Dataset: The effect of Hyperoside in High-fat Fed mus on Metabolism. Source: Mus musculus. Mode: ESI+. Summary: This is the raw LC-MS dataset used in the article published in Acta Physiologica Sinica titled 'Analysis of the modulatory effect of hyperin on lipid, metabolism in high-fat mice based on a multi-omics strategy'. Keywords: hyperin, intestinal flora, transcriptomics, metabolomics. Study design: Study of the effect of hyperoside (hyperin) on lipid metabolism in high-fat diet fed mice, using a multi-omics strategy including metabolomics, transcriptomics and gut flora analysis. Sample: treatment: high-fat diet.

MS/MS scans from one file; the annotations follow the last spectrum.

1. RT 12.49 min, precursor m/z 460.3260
s (above 30% of base peak): 394.2944 [C23H40NO4+] 406.2943 [C24H40NO4+] 424.3051 [C24H42NO5+] | m (10-30%): 262.2524 [C18H32N+] 274.2524 280.2630 [C18H34NO+] 304.2628 442.3156 [C24H44NO6+] | w (below 10%): 69.0705 [C5H9+] 80.0500 [C5H6N+] 81.0703 [C6H9+] 94.0654 [C6H8N+] 95.0858 [C7H11+] 97.0286 [C5H5O2+] 109.1014 [C8H13+] 116.0706 [C5H10NO2+] 120.0807 [C8H10N+] 144.0652 [C6H10NO3+] 162.0760 [C6H12NO4+] 226.1068 [C11H16NO4+] 292.2627 [C19H34NO+] 316.2624 346.2732 [C22H36NO2+] 358.2729 [C23H36NO2+] 376.2843 [C23H38NO3+] 388.2837 [C24H38NO3+] 396.3103 [C23H42NO4+] 425.3089
2. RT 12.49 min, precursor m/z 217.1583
s (above 30% of base peak): 217.1584 [C15H21O+ precursor] | m (10-30%): 147.1166 [C11H15+] 155.0700 173.0806 | w (below 10%): 81.0702 [C6H9+] 89.0601 95.0859 [C7H11+] 105.0704 [C8H9+] 107.0857 [C8H11+] 109.1013 [C8H13+] 111.0442 119.0856 [C9H11+] 121.0284 121.1010 [C9H13+] 123.0239 128.9509 129.0542 133.1008 [C10H13+] 146.9611 153.9366 154.0861 157.1011 [C12H13+] 159.1165 [C12H15+] 161.1322 [C12H17+] 175.1476 [C13H19+] 176.9712 194.9822 199.1481 [C15H19+]
3. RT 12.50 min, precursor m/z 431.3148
s (above 30% of base peak): 113.0962 [C7H13O+] 213.1633 [C16H21+] 255.2104 [C19H27+] 413.3046 [C27H41O3+] | m (10-30%): 81.0704 [C6H9+] 95.0859 [C7H11+] 101.0598 [C5H9O2+] 107.0858 [C8H11+] 109.1015 [C8H13+] 121.1010 [C9H13+] 123.1169 129.0546 133.1012 [C10H13+] 135.1165 [C10H15+] 145.1009 [C11H13+] 147.1167 [C11H15+] 151.0751 159.1169 [C12H15+] 161.1326 [C12H17+] 173.1324 [C13H17+] 187.1480 [C14H19+] 201.1640 231.1736 [C16H23O+] 241.1944 [C18H25+] 253.1957 254.2029 [C19H26+•] 257.2259 395.2941 [C27H39O2+]
4. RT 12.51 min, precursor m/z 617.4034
s (above 30% of base peak): 95.0858 [C7H11+] 107.0857 [C8H11+] 109.1014 [C8H13+] 119.0858 [C9H11+] 121.1012 [C9H13+] 123.1168 [C9H15+] 133.1009 [C10H13+] 135.1166 [C10H15+] 147.1166 [C11H15+] 149.1319 [C11H17+] 159.0280 [C6H7O5+] 161.1322 [C12H17+] 163.1475 [C12H19+] 175.1483 [C13H19+] 177.1638 [C13H21+] 187.1480 [C14H19+] 189.1634 [C14H21+] 191.1795 [C14H23+] 201.1631 [C15H21+] 203.1793 [C15H23+] 215.1789 [C16H23+] 217.1948 [C16H25+] 219.1745 [C15H23O+] 229.1946 [C17H25+] 423.3601 | m (10-30%): 81.0703 [C6H9+] 141.0182 [C6H5O4+] 247.2050 [C17H27O+]
5. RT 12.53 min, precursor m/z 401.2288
s (above 30% of base peak): 89.0601 133.0859 401.2294 [C22H34NaO5+ precursor] | m (10-30%): 195.1376 [C12H19O2+] 356.2220 | w (below 10%): 67.0549 [C5H7+] 69.0704 [C5H9+] 71.0862 [C5H11+] 81.0700 [C6H9+] 83.0860 [C6H11+] 85.1017 [C6H13+] 93.0701 [C7H9+] 95.0861 [C7H11+] 99.0809 [C6H11O+] 107.0859 [C8H11+] 109.1013 [C8H13+] 121.1010 [C9H13+] 123.1171 [C9H15+] 147.1171 [C11H15+] 161.1327 [C12H17+] 177.1279 [C12H17O+] 201.0915 [C13H13O2+] 205.1210 223.1335 [C13H19O3+] 267.1600 [C15H23O4+] 300.1598 383.2195 [C22H32NaO4+] 383.3283
6. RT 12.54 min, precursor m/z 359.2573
s (above 30% of base peak): 323.2362 [C23H31O+] 341.2467 [C23H33O2+] | m (10-30%): 67.0548 [C5H7+] 81.0704 [C6H9+] 93.0701 [C7H9+] 95.0858 [C7H11+] 105.0699 [C8H9+] 107.0858 [C8H11+] 109.1012 [C8H13+] 119.0857 [C9H11+] 121.1012 [C9H13+] 133.1011 [C10H13+] 135.1168 [C10H15+] 145.1008 [C11H13+] 147.1167 [C11H15+] 149.1322 [C11H17+] 159.1168 [C12H15+] 161.1324 [C12H17+] 173.1322 [C13H17+] 175.1479 [C13H19+] 213.1634 215.1788 [C16H23+] 254.2022 255.2095 281.2261 305.2260 [C23H29+] 359.2565 [C23H35O3+ precursor] | w (below 10%): 199.1479 [C15H19+]
7. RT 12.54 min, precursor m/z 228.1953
s (above 30% of base peak): 81.0703 [C6H9+] 83.0860 [C6H11+] 95.0859 [C7H11+] 97.1015 [C7H13+] 109.1014 [C8H13+] 175.1480 [C13H19+] 181.9507 | m (10-30%): 55.0550 [C4H7+] 67.0548 [C5H7+] 69.0704 [C5H9+] 93.0703 [C7H9+] 97.0651 [C6H9O+] 111.0806 [C7H11O+] 119.0856 [C9H11+] 119.9753 123.1168 [C9H15+] 133.1012 [C10H13+] 134.9621 137.0959 146.9611 147.1167 [C11H15+] 151.1479 [C11H19+] 163.9405 163.9647 193.1586 [C13H21O+] | w (below 10%): 141.0907 [C8H13O2+] 149.1322 [C11H17+] 181.9747
8. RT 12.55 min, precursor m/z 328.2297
s (above 30% of base peak): 67.0549 [C5H7+] 69.0705 [C5H9+] 79.0546 [C6H7+] 81.0703 [C6H9+] 83.0860 [C6H11+] 87.0267 [C4H7S+] 93.0702 [C7H9+] 95.0859 [C7H11+] 97.1015 [C7H13+] 107.0859 [C8H11+] 109.1013 [C8H13+] 121.1013 [C9H13+] 127.0213 [C6H7OS+] 135.1167 [C10H15+] 141.0363 [C7H9OS+] 157.1044 [C9H17S+] 171.1199 [C10H19S+] 191.1796 [C14H23+] 251.1826 [C16H27S+] 311.2021 | m (10-30%): 101.0422 [C5H9S+] 119.0859 [C9H11+] 123.1166 [C9H15+] 139.0748 [C8H11O2+] 147.1166 [C11H15+] 149.0964 [C10H13O+] 149.1322 [C11H17+] 161.1322 [C12H17+]
9. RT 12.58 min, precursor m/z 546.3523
s (above 30% of base peak): 104.1072 [C5H14NO+] 146.9815 [C2H5NaO4P+] 487.2788 [C23H45NaO7P+] | m (10-30%): 86.0968 [C5H12N+] 341.3043 [C21H41O3+] | w (below 10%): 443.2528 [C21H41NaO6P+] 488.2817
10. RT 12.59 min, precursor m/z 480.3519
s (above 30% of base peak): 206.1021 [C8H16NO5+] 444.3314 [C24H46NO6+] 462.3419 [C24H48NO7+] | m (10-30%): 60.0451 [C2H6NO+] 84.0448 [C4H6NO+] 86.0604 [C4H8NO+] 97.0287 [C5H5O2+] 186.0759 [C8H12NO4+] 188.0914 [C8H14NO4+] 204.0865 [C8H14NO5+] 324.2890 342.2999 [C20H40NO3+] 426.3207 [C24H44NO5+] | w (below 10%): 74.0605 [C3H8NO+] 102.0552 [C4H8NO2+] 144.0653 [C6H10NO3+] 168.0655 [C8H10NO3+] 170.0809 [C8H12NO3+] 265.2519 282.2783 [C18H36NO+] 300.2891 [C18H38NO2+] 306.2786 318.3008 [C18H40NO3+] 366.3002 [C22H40NO3+] 384.3104 [C22H42NO4+] 396.3099 [C23H42NO4+] 408.3093 480.3522 [C24H50NO8+ precursor]
11. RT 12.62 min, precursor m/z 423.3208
s (above 30% of base peak): 114.0914 [C6H12NO+] 115.0867 [C5H11N2O+] 131.1178 [C6H15N2O+] 157.0969 [C7H13N2O2+] 229.1946 [C17H25+] 257.1895 387.2994 [C24H39N2O2+] 405.3106 [C24H41N2O3+] | m (10-30%): 67.0548 [C5H7+] 72.0813 [C4H10N+] 81.0703 [C6H9+] 93.0702 [C7H9+] 95.0858 [C7H11+] 109.1013 [C8H13+] 119.0855 [C9H11+] 121.1012 [C9H13+] 131.0855 [C10H11+] 145.1010 [C11H13+] 147.0803 [C10H11O+] 159.1166 [C12H15+] 173.0958 [C12H13O+] 187.1115 [C13H15O+] 237.1594 [C13H21N2O2+] 247.2051 [C17H27O+] 328.2629 [C22H34NO+] 341.2468 [C23H33O2+] 405.2617 | w (below 10%): 147.1165 [C11H15+]
12. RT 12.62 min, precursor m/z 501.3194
s (above 30% of base peak): 95.0495 [C6H7O+] 95.0858 [C7H11+] 121.1011 [C9H13+] 159.1166 [C12H15+] 161.1324 [C12H17+] 173.1324 [C13H17+] 177.1635 [C13H21+] 187.1480 [C14H19+] 205.1583 [C14H21O+] | m (10-30%): 107.0857 [C8H11+] 109.1012 [C8H13+] 119.0856 [C9H11+] 133.1010 [C10H13+] 135.1167 [C10H15+] 145.1008 [C11H13+] 147.1168 [C11H15+] 149.0959 [C10H13O+] 149.1322 [C11H17+] 157.1011 [C12H13+] 163.1480 [C12H19+] 175.1478 [C13H19+] 185.1324 [C14H17+] 189.1636 [C14H21+] 199.1483 [C15H19+] 215.1426 [C15H19O+] 219.1378 [C14H19O2+] 465.3007 [C30H41O4+] 483.3104 [C30H43O5+]
13. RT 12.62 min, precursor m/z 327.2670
s (above 30% of base peak): 147.1167 [C11H15+] 161.1322 [C12H17+] 309.2567 [C23H33+] 327.2677 [C23H35O+ precursor] | m (10-30%): 81.0703 [C6H9+] 83.0860 [C6H11+] 95.0859 [C7H11+] 107.0856 [C8H11+] 109.1013 [C8H13+] 111.0806 119.0857 [C9H11+] 121.1012 [C9H13+] 133.1009 [C10H13+] 135.1169 [C10H15+] 145.1014 [C11H13+] 149.1324 [C11H17+] 159.1165 [C12H15+] 173.1325 [C13H17+] 175.1479 [C13H19+] 185.1320 [C14H17+] 199.1480 [C15H19+] 201.1640 [C15H21+] 203.1787 [C15H23+] 213.1635 [C16H21+] 309.2214 | w (below 10%): 85.0652 [C5H9O+] 253.1949 [C19H25+] 281.2276
14. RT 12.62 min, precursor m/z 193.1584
s (above 30% of base peak): 133.0647 133.1010 [C10H13+] 161.0594 175.1479 [C13H19+] 193.1582 [C13H21O+ precursor] | m (10-30%): 81.0704 [C6H9+] 93.0701 [C7H9+] 95.0858 [C7H11+] 105.0702 [C8H9+] 107.0859 [C8H11+] 109.1015 [C8H13+] 119.0856 [C9H11+] 135.0439 147.1166 [C11H15+] 149.1328 [C11H17+] 169.9901 175.1117 | w (below 10%): 59.0497 [C3H7O+] 67.0547 [C5H7+] 71.0495 [C4H7O+] 91.0544 [C7H7+] 99.0440 109.0650 [C7H9O+] 121.1009 [C9H13+] 123.0801 [C8H11O+] 135.1164 [C10H15+] 146.9738 155.9743
15. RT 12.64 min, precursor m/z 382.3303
s (above 30% of base peak): 382.3309 [C23H44NO3+ precursor] | m (10-30%): 102.0916 [C5H12NO+] 104.1072 [C5H14NO+] | w (below 10%): 60.0814 [C3H10N+] 67.0548 [C5H7+] 69.0705 81.0704 [C6H9+] 95.0858 [C7H11+] 109.1014 [C8H13+] 121.1012 123.1169 173.1322
16. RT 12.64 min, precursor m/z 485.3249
s (above 30% of base peak): 95.0859 [C7H11+] 107.0858 [C8H11+] 109.1015 [C8H13+] 119.0857 [C9H11+] 121.1013 [C9H13+] 145.1009 [C11H13+] 147.1167 [C11H15+] 159.1166 [C12H15+] 161.1323 [C12H17+] 173.1324 [C13H17+] 175.1480 [C13H19+] 187.1480 [C14H19+] 201.1635 [C15H21+] 219.1380 [C14H19O2+] 313.2731 | m (10-30%): 81.0704 [C6H9+] 109.0649 [C7H9O+] 133.1012 [C10H13+] 135.1166 [C10H15+] 185.1324 215.1425 [C15H19O+] 229.1588 [C16H21O+] 233.1534 [C15H21O2+] 427.2462 439.3207 [C29H43O3+] 445.2540 449.3048 [C30H41O3+] 467.3188
17. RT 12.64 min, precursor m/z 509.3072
s (above 30% of base peak): 104.1072 347.2551 [C20H36NaO3+] 509.3091 [C26H46NaO8+ precursor] | m (10-30%): 185.0419 [C6H10NaO5+] | w (below 10%): 72.0814 81.0704 86.0969 95.0859 105.1108 118.0863 184.0731 348.2594 447.3070 [C25H44NaO5+] 491.2964
18. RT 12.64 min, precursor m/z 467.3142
s (above 30% of base peak): 81.0703 [C6H9+] 95.0858 [C7H11+] 97.0651 [C6H9O+] 107.0857 [C8H11+] 109.0649 [C7H9O+] 109.1014 [C8H13+] 119.0856 [C9H11+] 121.1011 [C9H13+] 133.1013 [C10H13+] 145.1009 [C11H13+] 147.1165 [C11H15+] 155.0102 157.1011 [C12H13+] 159.1165 [C12H15+] 161.1323 [C12H17+] 173.1322 [C13H17+] 175.1480 [C13H19+] 185.1319 [C14H17+] 187.1479 [C14H19+] 199.1481 [C15H19+] 201.1634 [C15H21+] 215.1429 [C15H19O+] 229.1586 [C16H21O+] 294.3150 295.3182 313.2734 [C19H37O3+] 449.3089 467.3181 [C30H43O4+ precursor]
19. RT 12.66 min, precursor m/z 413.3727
s (above 30% of base peak): 72.0813 [C4H10N+] 378.3360 [C24H44NO2+] 395.3625 [C24H47N2O2+] | m (10-30%): 413.3739 [C24H49N2O3+ precursor] | w (below 10%): 81.0703 83.0861 89.1076 95.0858 109.1014 121.1013 135.1164 147.1166 159.1167 336.2396 354.2511 355.2624 360.3245 372.2616 373.2736 379.3390 396.3455
20. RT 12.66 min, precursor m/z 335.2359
s (above 30% of base peak): 335.2365 [C24H31O+ precursor] | m (10-30%): 277.1947 [C21H25+] 317.2260 [C24H29+] | w (below 10%): 81.0703 [C6H9+] 95.0858 [C7H11+] 107.0856 [C8H11+] 109.1014 [C8H13+] 121.1013 [C9H13+] 123.0806 [C8H11O+] 133.1012 [C10H13+] 145.1009 [C11H13+] 147.1166 [C11H15+] 157.1009 [C12H13+] 159.1166 [C12H15+] 171.1166 [C13H15+] 173.1323 [C13H17+] 209.1324 [C16H17+] 211.1478 [C16H19+] 223.1476 [C17H19+] 225.1632 [C17H21+] 227.1428 [C16H19O+] 239.1426 [C17H19O+] 241.1580 [C17H21O+] 253.1582 [C18H21O+] 261.1638 [C20H21+] 265.1949 [C20H25+] 279.1739 [C20H23O+] 293.1897 [C21H25O+]
21. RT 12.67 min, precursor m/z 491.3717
s (above 30% of base peak): 81.0703 [C6H9+] 95.0858 [C7H11+] 107.0857 [C8H11+] 109.1013 [C8H13+] 119.0855 [C9H11+] 121.1012 [C9H13+] 133.1010 [C10H13+] 135.1166 [C10H15+] 145.1010 [C11H13+] 147.1165 [C11H15+] 149.1324 [C11H17+] 159.1166 [C12H15+] 161.1322 [C12H17+] 173.1323 [C13H17+] 175.1479 [C13H19+] 177.1636 [C13H21+] 187.1479 [C14H19+] 189.1635 [C14H21+] 199.1479 [C15H19+] 201.1636 [C15H21+] 205.1587 [C14H21O+] 207.1741 [C14H23O+] 213.1634 [C16H21+] 217.1582 [C15H21O+] 231.1740 [C16H23O+] 379.2987 [C27H39O+] 397.3094 [C27H41O2+] 437.3414 [C30H45O2+]
22. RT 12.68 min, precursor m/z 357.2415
s (above 30% of base peak): 269.1896 [C19H25O+] 297.2208 [C21H29O+] 321.2205 [C23H29O+] 339.2310 [C23H31O2+] | m (10-30%): 311.2363 [C22H31O+] 357.2409 [C23H33O3+ precursor] | w (below 10%): 93.0704 95.0859 107.0858 119.0856 123.0805 [C8H11O+] 133.1011 145.1010 [C11H13+] 159.1165 [C12H15+] 173.1320 [C13H17+] 179.1066 197.1323 [C15H17+] 211.1470 215.1427 [C15H19O+] 229.1582 [C16H21O+] 251.1790 [C19H23+] 263.1794 [C20H23+] 279.2103 [C21H27+] 281.1894 [C20H25O+] 287.1998 295.2055 [C21H27O+] 303.2108 [C23H27+] 340.2343

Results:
1 (460.3260): The ion is C24H46NO7+.
2 (217.1583): The ion is C15H21O+.
3 (431.3148): Level 3: related to the [M+H-2H2O]+ ion of Muricholic acid, CC(CCC(=O)O)C1CCC2C3C(O)C(O)C4CC(O)CCC4(C)C3CCC12C, with +C3H6O (+58.0419 Da). That gives C27H43O4+. Treat the relationship as a lead only.
4 (617.4034): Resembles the [M+H]+ spectrum of a known compound (CC(=O)OCC1(C)C(OC(C)=O)CCC2(C)CC3CCC4C(=CC(=O)C5C(C)(C)C(OC(C)=O)CCC45C)CC3(C)CC21, m/z 599.3942); the precursor differs by +H2O. That gives C36H57O8+. Reads as water added: a hydrated form, or a less dehydrated ion of the same compound. The link is tentative.
5 (401.2288): Likely formula C22H34O5 ([M+Na]+, ion C22H34NaO5+).
6 (359.2573): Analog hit: Deoxycholic acid | CC(CCC(=O)O)C1CCC2C3CCC4CC(O)CCC4(C)C3CC(O)C12C | [M+H-H2O]+ | delta -16.0313 | -CH4. That gives C23H35O3+. The link is tentative.
7 (228.1953): The ion is C13H26NO2+.
8 (328.2297): The ion is C18H34NO2S+.
9 (546.3523): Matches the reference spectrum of LPC 18:0: C26H54NO7P, ion [M+Na]+.
10 (480.3519): The ion is C24H50NO8+.
11 (423.3208): Likely formula C24H42N2O4 ([M+H]+, ion C24H43N2O4+).
12 (501.3194): The ion is C30H45O6+.
13 (327.2670): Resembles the [M+H-2H2O]+ spectrum of Lithocholic acid (CC(CCC(=O)O)C1CCC2C3CCC4CC(O)CCC4(C)C3CCC12C, m/z 341.2839); the precursor differs by -CH2. Ion formula C23H35O+. The link is tentative.
14 (193.1584): The ion is C13H21O+.
15 (382.3303): The ion is C23H44NO3+.
16 (485.3249): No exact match. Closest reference: Asiatic Acid, CC1CCC2(C(=O)O)CCC3(C)C(=CCC4C5(C)CC(O)C(O)C(C)(CO)C5CCC43C)C2C1C ([M+H-H2O]+ 471.3469), shifted by +13.9793 (+O -H2). Ion formula C30H45O5+. The link is tentative.
17 (509.3072): Likely formula C26H46O8 ([M+Na]+, ion C26H46NaO8+).
18 (467.3142): The ion is C30H43O4+. May be an in-source fragment of 16.
19 (413.3727): Likely formula C24H48N2O3 ([M+H]+, ion C24H49N2O3+).
20 (335.2359): The ion is C24H31O+.
21 (491.3717): Likely formula C30H50O5 ([M+H]+, ion C30H51O5+). Likely class: Prenol lipids.
22 (357.2415): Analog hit: hydroxyprogesterone | CC(=O)C1(O)CCC2C3CCC4=CC(=O)CCC4(C)C3CCC21C | [M+H]+ | delta +26.0157 | +C2H2. Ion C23H33O3+, neutral C23H32O3. Treat the relationship as a lead only.
